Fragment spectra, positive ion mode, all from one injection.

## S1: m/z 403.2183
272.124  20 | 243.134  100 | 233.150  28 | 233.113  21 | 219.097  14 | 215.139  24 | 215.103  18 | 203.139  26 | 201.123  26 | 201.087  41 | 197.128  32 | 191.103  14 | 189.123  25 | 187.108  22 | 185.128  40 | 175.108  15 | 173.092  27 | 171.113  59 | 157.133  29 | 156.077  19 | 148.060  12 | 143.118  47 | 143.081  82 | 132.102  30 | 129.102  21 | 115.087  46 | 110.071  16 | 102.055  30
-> Ion C17H31N4O7+, likely [M+H]+ of C17H30N4O7; structure open. Likely class: Polypeptides. RT = 87 s.
Peak formulas, by exact mass: 102.055 C4H8NO2+; 110.071 C5H8N3+; 115.087 C5H11N2O+; 129.102 C6H13N2O+; 132.102 C6H14NO2+; 143.081 C6H11N2O2+; 143.118 C7H15N2O+; 148.060 C5H10NO4+; 156.077 C6H10N3O2+; 157.133 C8H17N2O+; 171.113 C8H15N2O2+; 173.092 C7H13N2O3+; 175.108 C7H15N2O3+; 185.128 C9H17N2O2+; 187.108 C8H15N2O3+; 189.123 C8H17N2O3+; 191.103 C7H15N2O4+; 197.128 C10H17N2O2+; 201.087 C8H13N2O4+; 201.123 C9H17N2O3+; 203.139 C9H19N2O3+; 215.103 C9H15N2O4+ loss of C8H16N2O3; 215.139 C10H19N2O3+ loss of C7H12N2O4; 219.097 C8H15N2O5+ loss of C9H16N2O2; 233.113 C9H17N2O5+ loss of C8H14N2O2; 233.150 C10H21N2O4+ loss of C7H10N2O3; 243.134 C11H19N2O4+ loss of C6H12N2O3; 272.124 C11H18N3O5+ loss of C6H13NO2

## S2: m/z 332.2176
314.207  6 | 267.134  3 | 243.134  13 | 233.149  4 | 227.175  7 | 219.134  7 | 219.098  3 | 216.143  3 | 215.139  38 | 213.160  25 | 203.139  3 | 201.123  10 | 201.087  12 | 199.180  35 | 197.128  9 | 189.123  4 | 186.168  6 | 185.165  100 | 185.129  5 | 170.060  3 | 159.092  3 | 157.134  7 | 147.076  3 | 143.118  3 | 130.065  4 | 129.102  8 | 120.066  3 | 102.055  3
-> Ion C15H30N3O5+, likely [M+H]+ of C15H29N3O5; structure open. RT = 42 s.
Peak formulas, by exact mass: 129.102 C6H13N2O+; 130.065 C9H8N+; 157.134 C8H17N2O+ loss of C7H13NO4; 185.129 C9H17N2O2+ loss of C6H13NO3; 185.165 C10H21N2O+ loss of C5H9NO4; 197.128 C10H17N2O2+ loss of C5H13NO3; 199.180 C11H23N2O+ loss of C4H7NO4; 201.087 C8H13N2O4+ loss of C7H17NO; 201.123 C9H17N2O3+ loss of C6H13NO2; 213.160 C11H21N2O2+ loss of C4H9NO3; 215.139 C10H19N2O3+ loss of C5H11NO2; 219.134 C9H19N2O4+ loss of C6H11NO; 227.175 C12H23N2O2+ loss of C3H7NO3; 233.149 C10H21N2O4+ loss of C5H9NO; 243.134 C11H19N2O4+ loss of C4H11NO; 314.207 C15H28N3O4+ loss of H2O

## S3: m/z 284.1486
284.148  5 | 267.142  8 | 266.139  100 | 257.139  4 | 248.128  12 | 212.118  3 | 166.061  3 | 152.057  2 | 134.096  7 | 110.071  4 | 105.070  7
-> Ion C14H22NO5+, likely [M+H]+ of C14H21NO5; structure open. RT = 49 s.
Ranked candidates for C14H21NO5 [M+H]+: 3,4,5,6-tetrahydroxy-2-(2-phenylethylamino)hexanal, O=CC(NCCc1ccccc1)C(O)C(O)C(O)CO: 14%; OCC1OC(O)(CNCCc2ccccc2)C(O)C1O (in silico): 5%; OC1COC(O)(CNCCc2ccccc2)C(O)C1O (in silico): 5%; OCC1(O)OC(CNCCc2ccccc2)C(O)C1O: 3%; none of these: 73%
Peak formulas, by exact mass: 105.070 C8H9+ loss of C6H13NO5; 134.096 C9H12N+ loss of C5H10O5; 248.128 C14H18NO3+ loss of 2 H2O; 266.139 C14H20NO4+ loss of H2O; 284.148 C14H22NO5+ (precursor)

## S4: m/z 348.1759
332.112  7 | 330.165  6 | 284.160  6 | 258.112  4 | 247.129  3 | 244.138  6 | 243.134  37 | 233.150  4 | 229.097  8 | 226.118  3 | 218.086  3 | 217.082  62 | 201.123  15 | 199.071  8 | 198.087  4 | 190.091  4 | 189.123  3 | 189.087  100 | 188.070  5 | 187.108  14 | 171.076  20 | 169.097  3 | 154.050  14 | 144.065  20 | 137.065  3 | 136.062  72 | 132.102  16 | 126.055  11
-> Ion C14H26N3O7+, likely [M+H]+ of C14H25N3O7; structure open. RT = 55 s.
Peak formulas, by exact mass: 126.055 C6H8NO2+; 132.102 C6H14NO2+; 144.065 C6H10NO3+; 154.050 C7H8NO3+ loss of C7H18N2O4; 171.076 C7H11N2O3+ loss of C7H15NO4; 187.108 C8H15N2O3+ loss of C6H11NO4; 188.070 C11H10NO2+ loss of C3H16N2O5; 189.087 C7H13N2O4+ loss of C7H13NO3; 199.071 C8H11N2O4+ loss of C6H15NO3; 201.123 C9H17N2O3+ loss of C5H9NO4; 217.082 C8H13N2O5+ loss of C6H13NO2; 229.097 C13H13N2O2+ loss of CH13NO5; 243.134 C11H19N2O4+ loss of C3H7NO3; 284.160 C13H22N3O4+ loss of CH2O2 + H2O; 330.165 C14H24N3O6+ loss of H2O

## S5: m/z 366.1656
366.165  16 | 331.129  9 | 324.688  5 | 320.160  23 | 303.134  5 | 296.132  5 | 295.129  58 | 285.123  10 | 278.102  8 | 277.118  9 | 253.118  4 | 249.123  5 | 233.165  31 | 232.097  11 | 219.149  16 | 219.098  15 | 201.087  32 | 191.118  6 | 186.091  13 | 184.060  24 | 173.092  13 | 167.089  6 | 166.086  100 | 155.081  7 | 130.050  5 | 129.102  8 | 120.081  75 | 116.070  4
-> Ion C17H24N3O6+, likely [M+H]+ of C17H23N3O6; structure open. Likely class: Carboxylic acids and derivatives. RT = 106 s.
Ranked candidates for C17H23N3O6 [M+H]+: CC(N)C(=O)NC(CCC(=O)NC(Cc1ccccc1)C(=O)O)C(=O)O (in silico): 10%; Ala-Glu-Phe, CC(N)C(=O)NC(CCC(=O)O)C(=O)NC(Cc1ccccc1)C(=O)O: 5%; none of these: 85%
Peak formulas, by exact mass: 116.070 C5H10NO2+; 120.081 C8H10N+; 129.102 C6H13N2O+; 130.050 C5H8NO3+; 155.081 C7H11N2O2+; 166.086 C9H12NO2+; 173.092 C7H13N2O3+ loss of C10H11NO3; 184.060 C8H10NO4+ loss of C9H14N2O2; 186.091 C12H12NO+ loss of C5H12N2O5; 191.118 C11H15N2O+ loss of C6H9NO5; 201.087 C8H13N2O4+ loss of C9H11NO2; 219.098 C8H15N2O5+ loss of C9H9NO; 219.149 C13H19N2O+ loss of C4H5NO5; 232.097 C13H14NO3+ loss of C4H10N2O3; 233.165 C14H21N2O+ loss of C3H3NO5; 249.123 C13H17N2O3+ loss of C4H7NO3; 253.118 C12H17N2O4+ loss of C5H7NO2; 277.118 C14H17N2O4+ loss of C3H7NO2; 278.102 C14H16NO5+ loss of C3H8N2O; 285.123 C16H17N2O3+ loss of CH7NO3; 295.129 C14H19N2O5+ loss of C3H5NO; 303.134 C16H19N2O4+ loss of CH5NO2; 320.160 C16H22N3O4+ loss of CH2O2; 331.129 C17H19N2O5+ loss of H2O + NH3; 366.165 C17H24N3O6+ (precursor)

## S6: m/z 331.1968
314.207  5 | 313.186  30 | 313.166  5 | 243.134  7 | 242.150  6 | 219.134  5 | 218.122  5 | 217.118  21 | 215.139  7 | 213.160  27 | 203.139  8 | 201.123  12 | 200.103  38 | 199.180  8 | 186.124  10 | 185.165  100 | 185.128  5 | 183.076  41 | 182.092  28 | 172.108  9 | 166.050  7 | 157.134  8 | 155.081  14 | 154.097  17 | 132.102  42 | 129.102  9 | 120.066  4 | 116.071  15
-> Ion C14H27N4O5+, likely [M+H]+ of C14H26N4O5; structure open. RT = 52 s.
Peak formulas, by exact mass: 116.071 C5H10NO2+; 120.066 C4H10NO3+; 129.102 C6H13N2O+; 132.102 C6H14NO2+ loss of C8H13N3O3; 154.097 C7H12N3O+ loss of C7H15NO4; 155.081 C7H11N2O2+ loss of C7H16N2O3; 157.134 C8H17N2O+ loss of C6H10N2O4; 166.050 C8H8NO3+ loss of C6H19N3O2; 172.108 C7H14N3O2+ loss of C7H13NO3; 182.092 C8H12N3O2+ loss of C6H15NO3; 183.076 C8H11N2O3+ loss of C6H16N2O2; 185.128 C9H17N2O2+ loss of C5H10N2O3; 185.165 C10H21N2O+ loss of C4H6N2O4; 186.124 C8H16N3O2+ loss of C6H11NO3; 199.180 C11H23N2O+ loss of C3H4N2O4; 200.103 C8H14N3O3+ loss of C6H13NO2; 201.123 C9H17N2O3+ loss of C5H10N2O2; 203.139 C9H19N2O3+ loss of C5H8N2O2; 213.160 C11H21N2O2+ loss of C3H6N2O3; 215.139 C10H19N2O3+ loss of C4H8N2O2; 217.118 C9H17N2O4+ loss of C5H10N2O; 219.134 C9H19N2O4+ loss of C5H8N2O; 242.150 C11H20N3O3+ loss of C3H7NO2; 243.134 C11H19N2O4+ loss of C3H8N2O; 313.186 C14H25N4O4+ loss of H2O

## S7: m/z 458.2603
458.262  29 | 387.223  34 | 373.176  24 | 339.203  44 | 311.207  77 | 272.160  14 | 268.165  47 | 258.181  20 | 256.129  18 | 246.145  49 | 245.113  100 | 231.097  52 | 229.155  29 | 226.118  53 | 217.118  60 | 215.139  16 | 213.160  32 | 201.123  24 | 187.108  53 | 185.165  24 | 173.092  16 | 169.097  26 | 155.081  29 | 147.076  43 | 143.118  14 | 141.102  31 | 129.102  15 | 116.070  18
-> The ion is C20H36N5O7+. Another ion of the same compound would help confirm this. RT = 89 s.
Peak formulas, by exact mass: 116.070 C5H10NO2+; 129.102 C6H13N2O+; 141.102 C7H13N2O+; 143.118 C7H15N2O+; 147.076 C5H11N2O3+; 155.081 C7H11N2O2+; 169.097 C8H13N2O2+; 173.092 C7H13N2O3+; 185.165 C10H21N2O+; 187.108 C8H15N2O3+; 201.123 C9H17N2O3+; 213.160 C11H21N2O2+; 215.139 C10H19N2O3+; 217.118 C9H17N2O4+; 226.118 C10H16N3O3+; 229.155 C11H21N2O3+; 231.097 C9H15N2O5+; 245.113 C10H17N2O5+; 246.145 C10H20N3O4+; 256.129 C11H18N3O4+; 258.181 C12H24N3O3+; 268.165 C13H22N3O3+ loss of C7H14N2O4; 272.160 C12H22N3O4+ loss of C8H14N2O3; 311.207 C15H27N4O3+ loss of C5H9NO4; 339.203 C16H27N4O4+ loss of C4H9NO3; 387.223 C17H31N4O6+ loss of C3H5NO; 458.262 C20H36N5O7+ (precursor)

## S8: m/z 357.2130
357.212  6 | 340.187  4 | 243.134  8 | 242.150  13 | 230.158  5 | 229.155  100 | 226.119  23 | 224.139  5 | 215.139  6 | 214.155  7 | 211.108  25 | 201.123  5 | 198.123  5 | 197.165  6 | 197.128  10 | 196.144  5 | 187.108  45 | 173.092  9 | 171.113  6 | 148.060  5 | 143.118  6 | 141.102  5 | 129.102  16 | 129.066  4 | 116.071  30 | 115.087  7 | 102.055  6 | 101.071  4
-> Ion C16H29N4O5+, likely [M+H]+ of C16H28N4O5; structure open. RT = 96 s.
Peak formulas, by exact mass: 102.055 C4H8NO2+; 115.087 C5H11N2O+; 116.071 C5H10NO2+; 129.066 C5H9N2O2+; 129.102 C6H13N2O+; 141.102 C7H13N2O+; 143.118 C7H15N2O+; 148.060 C5H10NO4+; 171.113 C8H15N2O2+ loss of C8H14N2O3; 173.092 C7H13N2O3+ loss of C9H16N2O2; 187.108 C8H15N2O3+ loss of C8H14N2O2; 196.144 C10H18N3O+ loss of C6H11NO4; 197.128 C10H17N2O2+ loss of C6H12N2O3; 197.165 C11H21N2O+ loss of C5H8N2O4; 198.123 C9H16N3O2+ loss of C7H13NO3; 201.123 C9H17N2O3+ loss of C7H12N2O2; 211.108 C10H15N2O3+ loss of C6H14N2O2; 214.155 C10H20N3O2+ loss of C6H9NO3; 215.139 C10H19N2O3+ loss of C6H10N2O2; 224.139 C11H18N3O2+ loss of C5H11NO3; 226.119 C10H16N3O3+ loss of C6H13NO2; 229.155 C11H21N2O3+ loss of C5H8N2O2; 242.150 C11H20N3O3+ loss of C5H9NO2; 243.134 C11H19N2O4+ loss of C5H10N2O; 357.212 C16H29N4O5+ (precursor)

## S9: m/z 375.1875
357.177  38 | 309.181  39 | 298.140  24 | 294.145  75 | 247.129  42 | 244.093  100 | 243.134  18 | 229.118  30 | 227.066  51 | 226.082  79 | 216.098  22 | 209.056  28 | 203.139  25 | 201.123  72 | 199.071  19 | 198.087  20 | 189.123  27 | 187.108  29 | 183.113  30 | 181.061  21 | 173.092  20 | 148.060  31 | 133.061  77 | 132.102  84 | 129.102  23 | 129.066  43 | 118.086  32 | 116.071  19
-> Ion C15H27N4O7+, likely [M+H]+ of C15H26N4O7; structure open. RT = 49 s.
Peak formulas, by exact mass: 116.071 C5H10NO2+; 118.086 C5H12NO2+; 129.066 C5H9N2O2+; 129.102 C6H13N2O+; 132.102 C6H14NO2+; 133.061 C4H9N2O3+; 148.060 C5H10NO4+; 173.092 C7H13N2O3+; 181.061 C8H9N2O3+ loss of C7H18N2O4; 183.113 C9H15N2O2+ loss of C6H12N2O5; 187.108 C8H15N2O3+ loss of C7H12N2O4; 189.123 C8H17N2O3+ loss of C7H10N2O4; 198.087 C8H12N3O3+ loss of C7H15NO4; 199.071 C8H11N2O4+ loss of C7H16N2O3; 201.123 C9H17N2O3+ loss of C6H10N2O4; 203.139 C9H19N2O3+ loss of C6H8N2O4; 216.098 C8H14N3O4+ loss of C7H13NO3; 226.082 C9H12N3O4+ loss of C6H15NO3; 227.066 C9H11N2O5+ loss of C6H16N2O2; 229.118 C10H17N2O4+ loss of C5H10N2O3; 243.134 C11H19N2O4+ loss of C4H8N2O3; 244.093 C9H14N3O5+ loss of C6H13NO2; 247.129 C10H19N2O5+ loss of C5H8N2O2; 294.145 C14H20N3O4+ loss of CH7NO3; 298.140 C13H20N3O5+ loss of C2H7NO2; 357.177 C15H25N4O6+ loss of H2O

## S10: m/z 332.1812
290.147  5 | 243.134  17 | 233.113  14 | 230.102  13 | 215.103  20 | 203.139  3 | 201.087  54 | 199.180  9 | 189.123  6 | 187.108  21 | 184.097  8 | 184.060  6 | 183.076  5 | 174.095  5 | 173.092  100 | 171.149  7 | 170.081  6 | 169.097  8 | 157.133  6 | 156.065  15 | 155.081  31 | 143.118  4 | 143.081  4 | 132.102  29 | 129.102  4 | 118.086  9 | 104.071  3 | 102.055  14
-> Ion C14H26N3O6+, likely [M+H]+ of C14H25N3O6; structure open. RT = 71 s.
Peak formulas, by exact mass: 102.055 C4H8NO2+; 118.086 C5H12NO2+; 129.102 C6H13N2O+; 132.102 C6H14NO2+; 143.118 C7H15N2O+ loss of C7H11NO5; 155.081 C7H11N2O2+ loss of C7H15NO4; 156.065 C7H10NO3+ loss of C7H16N2O3; 157.133 C8H17N2O+ loss of C6H9NO5; 169.097 C8H13N2O2+ loss of C6H13NO4; 170.081 C8H12NO3+ loss of C6H14N2O3; 171.149 C9H19N2O+ loss of C5H7NO5; 173.092 C7H13N2O3+ loss of C7H13NO3; 183.076 C8H11N2O3+ loss of C6H15NO3; 184.060 C8H10NO4+ loss of C6H16N2O2; 184.097 C9H14NO3+ loss of C5H12N2O3; 187.108 C8H15N2O3+ loss of C6H11NO3; 189.123 C8H17N2O3+ loss of C6H9NO3; 199.180 C11H23N2O+ loss of C3H3NO5; 201.087 C8H13N2O4+ loss of C6H13NO2; 215.103 C9H15N2O4+ loss of C5H11NO2; 230.102 C10H16NO5+ loss of C4H10N2O; 233.113 C9H17N2O5+ loss of C5H9NO; 243.134 C11H19N2O4+ loss of C3H7NO2

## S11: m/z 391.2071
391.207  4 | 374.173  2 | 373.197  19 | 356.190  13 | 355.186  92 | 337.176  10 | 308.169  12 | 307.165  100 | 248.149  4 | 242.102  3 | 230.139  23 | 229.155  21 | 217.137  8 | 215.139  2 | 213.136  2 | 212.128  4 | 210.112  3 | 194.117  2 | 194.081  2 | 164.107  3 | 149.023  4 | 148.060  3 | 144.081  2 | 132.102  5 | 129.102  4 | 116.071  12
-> Ion formula probably C17H31N2O8+. RT = 82 s.
Peak formulas, by exact mass: 116.071 C5H10NO2+; 129.102 C6H13N2O+; 132.102 C6H14NO2+; 149.023 C8H5O3+; 229.155 C11H21N2O3+ loss of C6H10O5; 230.139 C11H20NO4+ loss of C6H11NO4; 307.165 C16H23N2O4+ loss of CH8O4; 337.176 C17H25N2O5+ loss of 3 H2O; 355.186 C17H27N2O6+ loss of 2 H2O; 373.197 C17H29N2O7+ loss of H2O; 391.207 C17H31N2O8+ (precursor)

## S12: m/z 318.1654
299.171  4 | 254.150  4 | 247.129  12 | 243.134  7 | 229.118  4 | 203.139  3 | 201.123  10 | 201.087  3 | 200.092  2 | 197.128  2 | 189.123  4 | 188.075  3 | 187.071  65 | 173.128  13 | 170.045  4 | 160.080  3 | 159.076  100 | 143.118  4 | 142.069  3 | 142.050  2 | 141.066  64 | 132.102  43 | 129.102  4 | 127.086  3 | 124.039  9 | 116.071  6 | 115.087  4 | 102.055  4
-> Ion C13H24N3O6+, likely [M+H]+ of C13H23N3O6; structure open. RT = 56 s.
Peak formulas, by exact mass: 102.055 C4H8NO2+; 115.087 C5H11N2O+; 116.071 C5H10NO2+; 124.039 C6H6NO2+ loss of C7H18N2O4; 129.102 C6H13N2O+ loss of C7H11NO5; 132.102 C6H14NO2+ loss of C7H10N2O4; 141.066 C6H9N2O2+ loss of C7H15NO4; 159.076 C6H11N2O3+ loss of C7H13NO3; 173.128 C8H17N2O2+ loss of C5H7NO4; 187.071 C7H11N2O4+ loss of C6H13NO2; 201.123 C9H17N2O3+ loss of C4H7NO3; 243.134 C11H19N2O4+ loss of C2H5NO2; 247.129 C10H19N2O5+ loss of C3H5NO; 254.150 C12H20N3O3+ loss of CH2O2 + H2O

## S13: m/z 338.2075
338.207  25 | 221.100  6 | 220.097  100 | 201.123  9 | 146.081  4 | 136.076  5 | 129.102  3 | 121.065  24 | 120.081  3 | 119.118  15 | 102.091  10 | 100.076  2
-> Ion C17H28N3O4+, likely [M+H]+ of C17H27N3O4; structure open. RT = 105 s.
Ranked candidates for C17H27N3O4 [M+H]+: NCCCCCN(O)C(=O)CCC(=O)NCCc1ccc(O)cc1 (in silico): 18%; none of these: 82%
Peak formulas, by exact mass: 102.091 C5H12NO+; 119.118 C5H15N2O+; 121.065 C8H9O+; 136.076 C8H10NO+; 146.081 C6H12NO3+ loss of C11H16N2O; 201.123 C9H17N2O3+ loss of C8H11NO; 220.097 C12H14NO3+ loss of C5H14N2O; 338.207 C17H28N3O4+ (precursor)

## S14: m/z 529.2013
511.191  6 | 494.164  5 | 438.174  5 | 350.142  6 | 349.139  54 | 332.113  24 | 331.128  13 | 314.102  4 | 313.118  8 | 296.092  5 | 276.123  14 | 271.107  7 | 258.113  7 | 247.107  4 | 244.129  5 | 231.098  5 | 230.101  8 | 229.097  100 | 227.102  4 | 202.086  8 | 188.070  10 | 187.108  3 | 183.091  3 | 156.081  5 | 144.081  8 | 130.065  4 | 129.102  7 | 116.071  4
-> Ion C23H33N2O12+, likely [M+H]+ of C23H32N2O12; structure open. RT = 55 s.
Peak formulas, by exact mass: 116.071 C5H10NO2+; 129.102 C6H13N2O+; 130.065 C9H8N+; 144.081 C10H10N+; 156.081 C11H10N+; 188.070 C11H10NO2+; 202.086 C12H12NO2+; 227.102 C10H15N2O4+; 229.097 C13H13N2O2+; 231.098 C9H15N2O5+; 258.113 C15H16NO3+; 271.107 C15H15N2O3+; 276.123 C15H18NO4+; 331.128 C17H19N2O5+ loss of C6H14O7; 332.113 C17H18NO6+ loss of C6H15NO6; 349.139 C17H21N2O6+ loss of C6H12O6; 438.174 C21H28NO9+ loss of C2H5NO3; 494.164 C23H28NO11+ loss of H2O + NH3; 511.191 C23H31N2O11+ loss of H2O

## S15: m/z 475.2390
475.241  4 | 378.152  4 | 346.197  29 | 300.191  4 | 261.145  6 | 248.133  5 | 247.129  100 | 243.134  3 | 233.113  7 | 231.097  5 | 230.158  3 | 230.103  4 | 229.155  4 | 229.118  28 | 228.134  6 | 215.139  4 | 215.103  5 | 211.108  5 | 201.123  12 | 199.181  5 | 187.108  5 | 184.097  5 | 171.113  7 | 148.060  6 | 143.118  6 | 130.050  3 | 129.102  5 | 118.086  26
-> Ion C20H35N4O9+, likely [M+H]+ of C20H34N4O9; structure open. RT = 107 s.
Peak formulas, by exact mass: 118.086 C5H12NO2+; 129.102 C6H13N2O+; 143.118 C7H15N2O+; 148.060 C5H10NO4+; 171.113 C8H15N2O2+; 184.097 C9H14NO3+; 187.108 C8H15N2O3+; 199.181 C11H23N2O+; 201.123 C9H17N2O3+; 211.108 C10H15N2O3+; 215.103 C9H15N2O4+; 215.139 C10H19N2O3+; 228.134 C10H18N3O3+; 229.118 C10H17N2O4+; 230.103 C10H16NO5+; 231.097 C9H15N2O5+; 233.113 C9H17N2O5+; 247.129 C10H19N2O5+; 261.145 C11H21N2O5+; 300.191 C14H26N3O4+ loss of C6H9NO5; 346.197 C15H28N3O6+ loss of C5H7NO3; 475.241 C20H35N4O9+ (precursor)

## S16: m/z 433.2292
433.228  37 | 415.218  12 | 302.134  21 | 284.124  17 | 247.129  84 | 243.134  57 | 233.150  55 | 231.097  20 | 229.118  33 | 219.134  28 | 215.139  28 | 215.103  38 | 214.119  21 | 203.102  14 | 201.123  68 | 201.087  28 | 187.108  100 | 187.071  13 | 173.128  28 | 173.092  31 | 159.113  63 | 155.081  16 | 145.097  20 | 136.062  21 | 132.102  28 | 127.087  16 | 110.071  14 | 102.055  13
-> Ion C18H33N4O8+, likely [M+H]+ of C18H32N4O8; structure open. RT = 90 s.
Peak formulas, by exact mass: 102.055 C4H8NO2+; 110.071 C5H8N3+; 127.087 C6H11N2O+; 132.102 C6H14NO2+; 145.097 C6H13N2O2+; 155.081 C7H11N2O2+; 159.113 C7H15N2O2+; 173.092 C7H13N2O3+; 173.128 C8H17N2O2+; 187.071 C7H11N2O4+; 187.108 C8H15N2O3+; 201.087 C8H13N2O4+; 201.123 C9H17N2O3+; 203.102 C8H15N2O4+; 214.119 C9H16N3O3+; 215.103 C9H15N2O4+; 215.139 C10H19N2O3+; 219.134 C9H19N2O4+; 229.118 C10H17N2O4+; 231.097 C9H15N2O5+; 233.150 C10H21N2O4+; 243.134 C11H19N2O4+ loss of C7H14N2O4; 247.129 C10H19N2O5+ loss of C8H14N2O3; 284.124 C12H18N3O5+ loss of C6H15NO3; 302.134 C12H20N3O6+ loss of C6H13NO2; 415.218 C18H31N4O7+ loss of H2O; 433.228 C18H33N4O8+ (precursor)

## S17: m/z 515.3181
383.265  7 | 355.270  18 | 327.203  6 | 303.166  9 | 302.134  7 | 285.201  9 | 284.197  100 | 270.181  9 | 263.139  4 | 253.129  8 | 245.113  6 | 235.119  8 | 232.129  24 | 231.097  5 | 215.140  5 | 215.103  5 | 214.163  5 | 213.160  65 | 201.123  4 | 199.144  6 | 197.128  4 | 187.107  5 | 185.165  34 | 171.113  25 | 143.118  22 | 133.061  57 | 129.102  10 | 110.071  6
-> Ion C23H43N6O7+, likely [M+H]+ of C23H42N6O7; structure open. Likely class: Carboxylic acids and derivatives. RT = 98 s.
Peak formulas, by exact mass: 110.071 C5H8N3+; 129.102 C6H13N2O+; 133.061 C4H9N2O3+; 143.118 C7H15N2O+; 171.113 C8H15N2O2+; 185.165 C10H21N2O+; 187.107 C8H15N2O3+; 199.144 C10H19N2O2+; 213.160 C11H21N2O2+; 215.103 C9H15N2O4+; 215.140 C10H19N2O3+; 231.097 C9H15N2O5+; 232.129 C9H18N3O4+; 235.119 C11H15N4O2+; 245.113 C10H17N2O5+; 253.129 C11H17N4O3+; 263.139 C14H19N2O3+; 270.181 C13H24N3O3+; 284.197 C14H26N3O3+; 302.134 C12H20N3O6+; 303.166 C12H23N4O5+; 327.203 C15H27N4O4+ loss of C8H16N2O3; 355.270 C18H35N4O3+ loss of C5H8N2O4; 383.265 C19H35N4O4+ loss of C4H8N2O3

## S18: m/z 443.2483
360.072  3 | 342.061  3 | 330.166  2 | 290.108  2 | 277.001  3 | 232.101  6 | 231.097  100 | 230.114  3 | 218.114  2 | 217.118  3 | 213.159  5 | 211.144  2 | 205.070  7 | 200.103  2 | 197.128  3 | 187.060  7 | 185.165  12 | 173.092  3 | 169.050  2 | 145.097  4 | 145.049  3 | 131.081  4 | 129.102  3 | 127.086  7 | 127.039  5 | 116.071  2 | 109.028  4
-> Ion C20H35N4O7+, likely [M+H]+ of C20H34N4O7; structure open. RT = 92 s.
Peak formulas, by exact mass: 109.028 C6H5O2+; 127.039 C6H7O3+; 127.086 C6H11N2O+; 185.165 C10H21N2O+; 187.060 C8H11O5+; 205.070 C8H13O6+; 213.159 C11H21N2O2+; 231.097 C9H15N2O5+

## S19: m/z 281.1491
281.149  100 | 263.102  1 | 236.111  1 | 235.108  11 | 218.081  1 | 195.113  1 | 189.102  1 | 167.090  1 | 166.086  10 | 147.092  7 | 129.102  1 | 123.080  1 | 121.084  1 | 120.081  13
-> Ion formula probably C14H21N2O4+. RT = 84 s.
Peak formulas, by exact mass: 120.081 C8H10N+ loss of C6H11NO4; 123.080 C8H11O+ loss of C6H10N2O3; 129.102 C6H13N2O+ loss of C8H8O3; 147.092 C9H11N2+ loss of C5H10O4; 166.086 C9H12NO2+ loss of C5H9NO2; 189.102 C11H13N2O+ loss of C3H8O3; 195.113 C10H15N2O2+ loss of C4H6O2; 218.081 C12H12NO3+ loss of C2H9NO; 235.108 C12H15N2O3+ loss of C2H6O; 281.149 C14H21N2O4+ (precursor)

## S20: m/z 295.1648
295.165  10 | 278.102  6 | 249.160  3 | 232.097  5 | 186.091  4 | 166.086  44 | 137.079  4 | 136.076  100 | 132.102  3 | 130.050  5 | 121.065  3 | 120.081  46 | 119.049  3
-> Formula C15H22N2O4, ion [M+H]+. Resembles H-Tyr-Leu-OH (CC(C)CC(NC(=O)C(N)Cc1ccc(O)cc1)C(=O)O) but not peak for peak; possibly an isomer. Compound class: Organic acids and derivatives > Carboxylic acids and derivatives. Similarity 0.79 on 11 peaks. RT = 106 s.
Peak formulas, by exact mass: 119.049 C8H7O+ loss of C7H16N2O3; 120.081 C8H10N+ loss of C7H13NO4; 121.065 C8H9O+ loss of C7H14N2O3; 132.102 C6H14NO2+ loss of C9H9NO2; 136.076 C8H10NO+ loss of C7H13NO3; 166.086 C9H12NO2+ loss of C6H11NO2; 249.160 C14H21N2O2+ loss of CH2O2; 295.165 C15H23N2O4+ (precursor)

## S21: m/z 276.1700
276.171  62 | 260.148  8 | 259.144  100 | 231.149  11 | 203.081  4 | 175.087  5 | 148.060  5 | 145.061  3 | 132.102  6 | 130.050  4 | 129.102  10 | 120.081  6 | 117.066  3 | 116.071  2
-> Ion C15H22N3O2+, likely [M+H]+ of C15H21N3O2; structure open. Likely class: Carboxylic acids and derivatives. RT = 38 s.
Ranked candidates for C15H21N3O2 [M+H]+: 3-(4-aminobutyl)-6-benzylpiperazine-2,5-dione, NCCCCC1NC(=O)C(Cc2ccccc2)NC1=O: 39%; none of these: 61%
Peak formulas, by exact mass: 120.081 C8H10N+ loss of C7H12N2O2; 129.102 C6H13N2O+ loss of C9H9NO; 132.102 C6H14NO2+ loss of C9H8N2; 175.087 C10H11N2O+ loss of C5H11NO; 231.149 C14H19N2O+ loss of CH3NO; 259.144 C15H19N2O2+ loss of NH3; 276.171 C15H22N3O2+ (precursor)

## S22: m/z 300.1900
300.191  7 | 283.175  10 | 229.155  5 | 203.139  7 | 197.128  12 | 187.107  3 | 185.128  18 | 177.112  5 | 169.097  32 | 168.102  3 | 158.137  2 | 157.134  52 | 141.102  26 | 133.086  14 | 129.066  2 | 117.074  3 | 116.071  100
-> Ion C14H26N3O4+, likely [M+H]+ of C14H25N3O4; structure open. Likely class: Carboxylic acids and derivatives. RT = 95 s.
Peak formulas, by exact mass: 116.071 C5H10NO2+ loss of C9H16N2O2; 141.102 C7H13N2O+ loss of C7H13NO3; 157.134 C8H17N2O+ loss of C6H9NO3; 169.097 C8H13N2O2+ loss of C6H13NO2; 185.128 C9H17N2O2+ loss of C5H9NO2; 197.128 C10H17N2O2+ loss of C4H9NO2; 203.139 C9H19N2O3+ loss of C5H7NO; 229.155 C11H21N2O3+ loss of C3H5NO; 300.191 C14H26N3O4+ (precursor)

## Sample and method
Acquired on: Q Exactive
Preparation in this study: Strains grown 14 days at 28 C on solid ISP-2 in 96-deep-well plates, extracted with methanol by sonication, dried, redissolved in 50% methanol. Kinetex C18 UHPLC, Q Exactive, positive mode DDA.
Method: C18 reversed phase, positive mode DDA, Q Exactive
Run type: pooled QC
Project: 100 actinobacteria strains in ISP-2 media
